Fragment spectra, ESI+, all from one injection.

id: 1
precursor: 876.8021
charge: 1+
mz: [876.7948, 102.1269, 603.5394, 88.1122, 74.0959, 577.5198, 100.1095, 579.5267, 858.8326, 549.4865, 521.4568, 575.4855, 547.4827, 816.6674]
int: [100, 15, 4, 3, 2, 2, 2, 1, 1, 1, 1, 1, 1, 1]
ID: The ion is C55H106NO6+. Likely class: Glycerolipids. Observed at 597 s.
Fragment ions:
  521.4568 C33H61O4+
  549.4865 C35H65O4+
  577.5198 C37H69O4+
  876.7948 C55H106NO6+ (precursor)

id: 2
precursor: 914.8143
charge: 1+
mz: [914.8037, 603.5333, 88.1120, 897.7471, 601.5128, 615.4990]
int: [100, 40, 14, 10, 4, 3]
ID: The ion is C58H108NO6+. Likely class: Glycerolipids. Observed at 602 s.
Fragment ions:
  603.5333 C39H71O4+
  615.4990 C39H67O5+

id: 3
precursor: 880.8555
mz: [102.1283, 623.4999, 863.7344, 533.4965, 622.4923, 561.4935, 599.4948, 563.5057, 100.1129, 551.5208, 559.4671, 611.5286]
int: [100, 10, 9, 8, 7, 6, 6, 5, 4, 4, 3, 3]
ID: Unassigned. Observed at 621 s.

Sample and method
Organism or sample type: Homo sapiens
Study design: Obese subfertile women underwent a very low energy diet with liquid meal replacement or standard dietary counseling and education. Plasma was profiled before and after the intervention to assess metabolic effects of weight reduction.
Sample: material: plasma
Study: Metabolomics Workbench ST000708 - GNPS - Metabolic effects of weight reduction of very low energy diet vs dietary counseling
